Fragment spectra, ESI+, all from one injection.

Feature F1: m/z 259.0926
strong (>30%): 200.056 [C8H10NO5+] 154.050 [C7H8NO3+] 58.065 [C3H8N+]
medium (5-30%): 124.039 [C6H6NO2+] 182.045 [C8H8NO4+] 86.096 [C5H12N+] 99.008 [C4H3O3+] 56.049 [C3H6N+] 156.066 [C7H10NO3+] 70.029 [C3H4NO+] 120.081 [C8H10N+] 136.039 [C7H6NO2+] 59.068 102.054 [C4H8NO2+] 88.039 [C3H6NO2+] 100.075 [C5H10NO+]
weak (<5%): 84.081 [C5H10N+] 84.044 [C4H6NO+] 144.065 183.149 162.166 105.859 74.060
Call: The ion is C10H15N2O6+. Likely class: Carboxylic acids and derivatives. Estimated probability 0.97. Observed at 134 s.

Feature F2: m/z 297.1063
strong (>30%): 212.053 [C7H11NNaO5+] 297.107 [C11H18N2NaO6+ (precursor)] 194.043 [C7H9NNaO4+]
medium (5-30%): 84.081 [C5H10N+] 122.071 139.098 123.079 [C6H12NaO+] 84.044 [C4H6NO+] 70.065 [C4H8N+] 152.032 [C5H7NNaO3+] 131.052
weak (<5%): 72.081 [C4H10N+]
Call: Likely formula C11H18N2O6 ([M+Na]+, ion C11H18N2NaO6+). Likely class: Carboxylic acids and derivatives. Estimated probability 0.90. Observed at 118 s.
Candidates for C11H18N2O6 [M+Na]+, with the chance of each: CCC(NC(=O)C(CCC(=O)O)NC(C)=O)C(=O)O (in silico) (0.09); CCC(NC(=O)CCC(NC(C)=O)C(=O)O)C(=O)O (in silico) (0.03); none of these (0.88)

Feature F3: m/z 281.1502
strong (>30%): 136.076 [C8H10NO+ tyrosine immonium]
medium (5-30%): 119.049 [C8H7O+] 91.054 [C7H7+ benzyl/tropylium] 120.081 72.081 [C4H10N+ valine immonium]
weak (<5%): 121.065 [C8H9O+] 108.081 134.096 118.086 [C5H12NO2+ (piece *NC(C(=O)O)C(C)C)] 98.060 116.071 [C5H10NO2+ (piece *NC(C(=O)O)C(C)C)] 118.065
Call: [M+H]+ of Tyrosyl-Valine (C14H20N2O4); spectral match. CC(C)C(NC(=O)C(N)Cc1ccc(O)cc1)C(=O)O. Belongs to Organic acids and derivatives / Carboxylic acids and derivatives. Observed at 119 s.

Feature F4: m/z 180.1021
strong (>30%): 134.096 [C9H12N+] 136.103
medium (5-30%): 136.076 [C8H10NO+] 135.100 119.073 [C8H9N+•] 121.080 91.054 [C7H7+] 80.049 [C5H6N+] 108.081 [C7H10N+] 120.076 119.049 [C8H7O+] 95.049 [C6H7O+] 94.065 [C6H8N+] 112.076 [C6H10NO+] 105.070 [C8H9+] 55.054 [C4H7+] 86.060 [C4H8NO+] 79.054 [C6H7+] 154.086 [C8H12NO2+] 107.077 154.050 55.934
weak (<5%): 69.033 [C4H5O+] 105.061 103.054 [C8H7+] 108.052 116.966 73.017
Call: Likely formula C10H13NO2 ([M+H]+, ion C10H14NO2+). Estimated probability 0.90. Observed at 113 s.
Candidates for C10H13NO2 [M+H]+, with the chance of each: CC(N)(Cc1ccccc1)C(=O)O (0.11); N-Methylphenylalanine, CNC(Cc1ccccc1)C(=O)O (0.04); 2-methyl-phenylalanine, Cc1ccccc1CC(N)C(=O)O (0.03); none of these (0.82)

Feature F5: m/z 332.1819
strong (>30%): 72.081 [C4H10N+]
medium (5-30%): 102.055 [C4H8NO2+] 187.108 [C8H15N2O3+] 173.092 [C7H13N2O3+] 134.097 [C9H12N+] 84.044 [C4H6NO+] 86.096 [C5H12N+] 155.082 [C7H11N2O2+] 169.097 [C8H13N2O2+] 118.086 [C5H12NO2+] 215.103 [C9H15N2O4+] 215.187 233.114
weak (<5%): 132.102 [C6H14NO2+] 201.087 [C8H13N2O4+] 198.076 197.128 127.086 88.039 143.118 142.087 70.065 120.082 247.925 165.109 181.946 243.134 61.011
Call: Likely formula C14H25N3O6 ([M+H]+, ion C14H26N3O6+). Estimated probability 0.98. Observed at 148 s.

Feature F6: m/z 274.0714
strong (>30%): 115.054 [C9H7+] 216.066 [C12H10NO3+] 100.076 143.049 [C10H7O+]
medium (5-30%): 228.066 [C13H10NO3+] 184.076 [C12H10NO+] 130.065 [C9H8N+] 274.072 [C14H12NO5+ (precursor)] 200.072 56.049 [C3H6N+] 84.081 198.055 [C12H8NO2+] 156.080 [C11H10N+] 132.081
weak (<5%): 70.065 170.060 [C11H8NO+] 134.096 129.070 [C10H9+] 113.116 86.097 232.238 112.112 176.073 95.059 92.052
Call: The ion is C14H12NO5+. Estimated probability 0.99. Observed at 110 s.

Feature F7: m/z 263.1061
strong (>30%): 56.049 [C3H6N+] 86.060 [C4H8NO+] 144.066 [C6H10NO3+]
medium (5-30%): 98.060 [C5H8NO+]
weak (<5%): 88.021 [C3H6NS+] 120.048 134.027 221.096 103.021 116.053 68.049
Call: The ion is C10H19N2O4S+. Likely class: Carboxylic acids and derivatives. Estimated probability 0.98. Observed at 122 s.

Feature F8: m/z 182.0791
strong (>30%): 100.076 [C5H10NO+]
medium (5-30%): 166.086 68.997 [C3HO2+] 56.049 [C3H6N+] 81.045 138.055 125.060 [C7H9O2+]
weak (<5%): 107.060 141.139 72.081 [C4H10N+] 82.065 [C5H8N+] 55.054 125.071 110.060 84.044 124.075 124.087 114.103 126.055 95.060 138.091 96.081 70.065 55.018 67.054 108.044 68.049 72.937
Call: Likely formula C7H13NO3 ([M+Na]+, ion C7H13NNaO3+). Estimated probability 0.94. Observed at 110 s.

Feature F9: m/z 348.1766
strong (>30%): 251.102 [C12H15N2O4+] 154.049 [C7H8NO3+] 126.056 [C6H8NO2+] 86.097 [C5H12N+] 189.089 [C10H11N3O+•] 144.067
medium (5-30%): 138.054 171.078 132.103 [C6H14NO2+] 84.045 [C4H6NO+] 60.045 [C2H6NO+] 74.060 [C3H8NO+] 136.062 [C7H8N2O+•] 217.084 [C11H11N3O2+•] 129.067 [C5H9N2O2+] 70.066 [C4H8N+] 140.072 235.106 134.097 184.061 100.076 [C5H10NO+] 96.098 149.956
Call: Likely formula C14H25N3O7 ([M+H]+, ion C14H26N3O7+). Estimated probability 0.98. Observed at 144 s.

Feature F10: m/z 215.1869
strong (>30%): 156.138 [C9H18NO+] 57.070 [C4H9+] 114.103 [C5H12N3+] 72.081 [C4H10N+] 86.096 [C5H12N+]
medium (5-30%): 155.154 [C9H19N2+] 215.187 [C10H23N4O+ (precursor)] 198.160 [C10H20N3O+] 115.087 [C5H11N2O+] 97.076 [C5H9N2+] 102.091 [C5H12NO+]
weak (<5%): 173.165 60.056 69.070 55.054 98.060 85.065
Call: Likely formula C10H22N4O ([M+H]+, ion C10H23N4O+). Estimated probability 0.97. Observed at 147 s.
Candidates for C10H22N4O [M+H]+, with the chance of each: CC(C)CC(=O)NCCCCNC(=N)N (in silico) (0.10); N-[4-(diaminomethylideneamino)butyl]pentanamide, CCCCC(=O)NCCCCNC(=N)N (in silico) (0.03); none of these (0.87)

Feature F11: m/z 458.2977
strong (>30%): 246.181 [C11H24N3O3+] 84.080 [C5H10N+] 126.091 [C7H12NO+]
medium (5-30%): 229.155 [C11H21N2O3+] 213.123 [C10H17N2O3+] 129.102 [C6H13N2O+] 458.299 [C21H40N5O6+ (precursor)]
weak (<5%): 118.086 146.864 70.065 315.675 184.089 254.186
Call: The ion is C21H40N5O6+. Likely class: Carboxylic acids and derivatives. Estimated probability 0.96. Observed at 130 s.

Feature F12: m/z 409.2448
strong (>30%): 213.124 [C10H17N2O3+] 70.065 [C4H8N+]
medium (5-30%): 120.081 [C8H10N+] 116.070 [C5H10NO2+] 169.134 [C9H17N2O+] 136.076 [C8H10NO+] 219.149 [C13H19N2O+] 72.081 [C4H10N+]
weak (<5%): 368.276 84.081 [C5H10N+] 155.892
Call: Likely formula C20H32N4O5 ([M+H]+, ion C20H33N4O5+). Likely class: Polypeptides. Estimated probability 0.99. Observed at 135 s.
Candidates for C20H32N4O5 [M+H]+, with the chance of each: CC(C)C(N)C(=O)N1CCCC1C(=O)N1CCCC1C(=O)N1CCCC1C(=O)O (in silico) (0.08); CC(C)C(NC(=O)C1CCCN1)C(=O)N1CCCC1C(=O)N1CCCC1C(=O)O (in silico) (0.07); none of these (0.85)

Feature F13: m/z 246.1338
strong (>30%): 100.076 [C5H10NO+]
medium (5-30%): 140.107 [C8H14NO+] 84.081 [C5H10N+] 70.065 [C4H8N+] 168.102 [C9H14NO2+] 126.091 [C7H12NO+] 85.084 127.095 146.093 87.044 [C4H7O2+] 98.096 [C6H12N+]
weak (<5%): 121.084 120.081 [C8H10N+] 141.092 [C8H13O2+] 99.081 [C6H11O+] 151.076 200.129 86.060 71.068 101.059 56.049 182.117 214.118
Call: Likely formula C11H19NO5 ([M+H]+, ion C11H20NO5+). Likely class: Carboxylic acids and derivatives. Estimated probability 0.84. Observed at 132 s.

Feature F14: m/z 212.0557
strong (>30%): 166.050 [C8H8NO3+] 96.044 [C5H6NO+] 140.034 [C6H6NO3+] 168.066 [C8H10NO3+] 122.060 [C7H8NO+] 68.049 [C4H6N+] 94.065 [C6H8N+] 110.023 [C5H4NO2+]
medium (5-30%): 138.055 [C7H8NO2+] 84.044 [C4H6NO+] 83.013 [C4H3O2+] 112.039 [C5H6NO2+] 212.056 [C9H10NO5+ (precursor)] 70.065 55.018 [C3H3O+] 110.060 [C6H8NO+] 94.028 [C5H4NO+] 82.065 [C5H8N+] 92.049 [C6H6N+] 57.033 [C3H5O+] 194.045 [C9H8NO4+] 54.034 [C3H4N+] 156.029 [C6H6NO4+] 120.044 [C7H6NO+] 56.049 [C3H6N+] 82.029 [C4H4NO+] 71.068
weak (<5%): 53.038 [C4H5+]
Call: The ion is C9H10NO5+. Estimated probability 1.00. Observed at 138 s.

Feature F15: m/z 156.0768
strong (>30%): 110.071 [C5H8N3+ histidine immonium]
medium (5-30%): 83.060 [C4H7N2+ (piece *Cc1cnc[nH]1)] 93.045 [C5H5N2+] 72.937 95.060 [C5H7N2+] 82.052 90.948
weak (<5%): 73.937 81.045 [C4H5N2+ (piece *Cc1cnc[nH]1)] 56.049 [C3H6N+] 68.049 [C4H6N+] 71.068 82.065 70.065 113.964 91.948 128.070 55.934 138.066 156.077 [C6H10N3O2+ (precursor)] 132.958 114.966 111.055 [C5H7N2O+] 84.045
Call: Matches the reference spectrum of histidine. Formula C6H9N3O2, ion [M+H]+, structure NC(Cc1cnc[nH]1)C(=O)O. Belongs to Organic acids and derivatives / Carboxylic acids and derivatives. Observed at 141 s.

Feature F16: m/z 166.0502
strong (>30%): 94.065 [C6H8N+] 92.049 [C6H6N+] 54.034 [C3H4N+] 55.018 [C3H3O+] 65.038 [C5H5+]
medium (5-30%): 120.081 138.055 [C7H8NO2+] 110.060 [C6H8NO+] 95.049 [C6H7O+] 67.054 [C5H7+] 93.057 [C6H7N+•] 81.045 166.050 [C8H8NO3+ (precursor)] 96.044 [C5H6NO+] 82.029 [C4H4NO+] 120.044 [C7H6NO+] 82.065 [C5H8N+] 80.050 [C5H6N+] 57.033 [C3H5O+] 114.971 122.060 [C7H8NO+] 124.039 [C6H6NO2+] 68.049 [C4H6N+] 98.024 [C4H4NO2+] 53.039 [C4H5+] 103.054 110.024 [C5H4NO2+] 80.013 [C4H2NO+]
Call: The ion is C8H8NO3+. Estimated probability 0.99. Observed at 138 s.

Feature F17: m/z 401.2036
strong (>30%): 70.065 [C4H8N+] 231.098 [C9H15N2O5+]
medium (5-30%): 129.102 [C6H13N2O+] 116.071 [C5H10NO2+] 127.086 [C6H11N2O+] 215.140 [C10H19N2O3+] 112.076 [C6H10NO+] 84.081 [C5H10N+] 100.076 [C5H10NO+] 86.096 [C5H12N+] 288.121 227.103 [C10H15N2O4+] 126.091 [C7H12NO+] 187.108 [C8H15N2O3+] 155.082 [C7H11N2O2+] 134.097 [C9H12N+] 84.044 [C4H6NO+] 72.081 [C4H10N+]
weak (<5%): 345.704 157.097 [C7H13N2O2+] 108.015
Call: Likely formula C17H28N4O7 ([M+H]+, ion C17H29N4O7+). Likely class: Polypeptides. Estimated probability 0.90. Observed at 129 s.
Candidates for C17H28N4O7 [M+H]+, with the chance of each: CC(C)C(NC(=O)C1CCCN1C(=O)C(CCC(=O)O)NC(=O)CN)C(=O)O (in silico) (0.13); none of these (0.87)

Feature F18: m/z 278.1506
strong (>30%): 120.081 [C8H10N+] 70.065 [C4H8N+]
medium (5-30%): 131.082 [C5H11N2O2+] 68.049 [C4H6N+] 146.097 [C10H12N+]
weak (<5%): 102.055 [C4H8NO2+] 115.050 85.076 116.034 260.138 134.097 88.039 65.969 103.054 161.866 217.860 157.848
Call: Likely formula C14H19N3O3 ([M+H]+, ion C14H20N3O3+). Likely class: Carboxylic acids and derivatives. Estimated probability 0.87. Observed at 126 s.

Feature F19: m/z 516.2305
strong (>30%): 231.098 [C9H15N2O5+] 70.065 [C4H8N+]
medium (5-30%): 143.118 [C7H15N2O+] 346.125 [C13H20N3O8+] 185.092 [C8H13N2O3+] 213.087 [C9H13N2O4+] 86.096 [C5H12N+]
weak (<5%): 311.084 286.138 75.055 171.113 215.139 269.075 153.965 319.252 243.744
Call: Likely formula C21H33N5O10 ([M+H]+, ion C21H34N5O10+). Estimated probability 0.97. Observed at 134 s.

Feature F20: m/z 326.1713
strong (>30%): 70.065 [C4H8N+] 213.124 [C10H17N2O3+]
medium (5-30%): 116.070 [C5H10NO2+] 86.096 [C5H12N+] 183.149 [C10H19N2O+]
weak (<5%): 98.060 213.100 134.096 59.045 84.081 124.087
Call: Ion formula probably C15H24N3O5+. This ion alone may not settle the call. Estimated probability 0.89. Observed at 141 s.

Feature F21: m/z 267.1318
strong (>30%): 179.116 [C8H16N2NaO+] 267.132 [C11H20N2NaO4+ (precursor)]
medium (5-30%): 180.100 [C8H15NNaO2+] 123.079 124.087 122.071 74.006 72.081 [C4H10N+] 225.121 [C9H18N2NaO3+] 151.098
weak (<5%): 81.070 [C6H9+] 134.095 [C9H12N+] 81.044 [C4H5N2+] 95.086 [C7H11+] 70.065 [C4H8N+] 84.080 126.092 145.055 66.054
Call: Likely formula C11H20N2O4 ([M+Na]+, ion C11H20N2NaO4+). Likely class: Carboxylic acids and derivatives. Estimated probability 0.98. Observed at 135 s.
Candidates for C11H20N2O4 [M+Na]+, with the chance of each: CC(=O)NCCCCCC(NC(C)=O)C(=O)O (in silico) (0.08); CC(=O)NC(CCCCN(C)C(C)=O)C(=O)O (in silico) (0.07); none of these (0.85)

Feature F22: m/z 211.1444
strong (>30%): 70.065 [C4H8N+] 86.096 [C5H12N+]
medium (5-30%): 112.076 [C6H10NO+] 95.060 [C5H7N2+] 98.060 [C5H8NO+] 211.144 [C11H19N2O2+ (precursor)] 193.134 [C11H17N2O+] 124.087 148.076 [C9H10NO+] 176.107 [C11H14NO+] 100.076 [C5H10NO+] 194.118 [C11H16NO2+] 187.917 138.128 [C9H16N+] 86.060 [C4H8NO+]
weak (<5%): 114.091 [C6H12NO+] 114.055 [C5H8NO2+] 83.060 [C4H7N2+] 68.049 [C4H6N+] 96.081 [C6H10N+] 124.076 [C7H10NO+] 183.150 152.107 56.049 110.060 107.060 72.081 136.087
Call: The ion is C11H19N2O2+. Estimated probability 1.00. Observed at 142 s.

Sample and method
Organism: Amycolatopsis japonicum
Instrument: Orbitrap ID-X
Preparation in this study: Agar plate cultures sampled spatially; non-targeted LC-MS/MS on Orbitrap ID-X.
Genotype: EDDS gene deletion mutant
Setting: agar plate
Study: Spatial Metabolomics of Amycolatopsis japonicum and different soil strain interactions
